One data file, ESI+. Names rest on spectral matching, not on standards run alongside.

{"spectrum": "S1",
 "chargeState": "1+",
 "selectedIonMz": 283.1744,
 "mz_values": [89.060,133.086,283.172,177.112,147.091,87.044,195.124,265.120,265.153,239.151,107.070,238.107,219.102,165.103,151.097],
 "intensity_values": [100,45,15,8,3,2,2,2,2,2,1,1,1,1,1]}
Level 2: Hexaethylene glycol | C12H26O7 | [M+H]+ | OCCOCCOCCOCCOCCOCCO. Class: Organic oxygen compounds / Organooxygen compounds. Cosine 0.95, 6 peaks. Elutes at 174 s.
Fragment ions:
m/z 195.124 C8H19O5+ (C4H8O2 lost)
m/z 177.112 C8H17O4+ (C4H10O3 lost)
m/z 151.097 C6H15O4+ (C6H12O3 lost)
m/z 133.086 C6H13O3+ (C6H14O4 lost)
m/z 89.060 C4H9O2+ (C8H18O5 lost)
m/z 87.044 C4H7O2+ (C8H20O5 lost)

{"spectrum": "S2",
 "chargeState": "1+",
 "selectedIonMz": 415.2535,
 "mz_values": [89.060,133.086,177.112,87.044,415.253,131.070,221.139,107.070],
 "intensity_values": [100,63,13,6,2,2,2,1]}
Level 3: C18H38O10 | [M+H]+ | Nonaethylene glycol or isomer | OCCOCCOCCOCCOCCOCCOCCOCCOCCO. Compound class: Organic oxygen compounds / Organooxygen compounds. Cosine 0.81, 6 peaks. Elutes at 234 s.
Fragment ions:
m/z 415.253 C18H39O10+ precursor
m/z 221.139 C10H21O5+ (C8H18O5 lost)
m/z 177.112 C8H17O4+
m/z 133.086 C6H13O3+
m/z 131.070 C6H11O3+
m/z 107.070 C4H11O3+
m/z 89.060 C4H9O2+
m/z 87.044 C4H7O2+

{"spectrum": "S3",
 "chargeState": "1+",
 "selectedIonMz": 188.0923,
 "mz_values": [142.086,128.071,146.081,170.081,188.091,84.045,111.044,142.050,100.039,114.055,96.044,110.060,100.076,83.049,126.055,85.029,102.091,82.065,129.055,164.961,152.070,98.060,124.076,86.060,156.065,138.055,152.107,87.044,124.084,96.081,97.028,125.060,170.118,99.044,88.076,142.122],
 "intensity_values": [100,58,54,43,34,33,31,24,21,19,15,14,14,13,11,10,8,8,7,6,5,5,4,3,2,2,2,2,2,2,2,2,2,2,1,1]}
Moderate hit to Alaremycin 2, CC(=O)NC(C)C(=O)CCC(=O)O; C8H13NO4 as [M+H]+. The formula is firmer than the structure. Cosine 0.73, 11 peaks. Elutes at 41 s.
Fragment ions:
m/z 188.091 C8H14NO4+ precursor
m/z 170.081 C8H12NO3+ (H2O lost)
m/z 152.070 C8H10NO2+ (2 H2O lost)
m/z 146.081 C6H12NO3+ (C2H2O lost)
m/z 142.086 C7H12NO2+ (CH2O2 lost)
m/z 129.055 C6H9O3+ (C2H5NO lost)
m/z 128.071 C6H10NO2+ (C2H4O2 lost)
m/z 124.076 C7H10NO+ (CH2O2 + H2O lost)
m/z 111.044 C6H7O2+ (C2H7NO2 lost)
m/z 110.060 C6H8NO+ (C2H6O3 lost)
m/z 100.076 C5H10NO+ (C3H4O3 lost)
m/z 86.060 C4H8NO+ (C4H6O3 lost)
m/z 83.049 C5H7O+ (C3H7NO3 lost)
m/z 82.065 C5H8N+ (C3H6O4 lost)

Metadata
Source given for the study: environmental samples
Mass spectrometer: Q Exactive
Setting: coral reef
Extract: PPL solid phase extraction
Material: coral reef seawater dissolved organic matter
Study: Coral Reef DOM - HRAMP
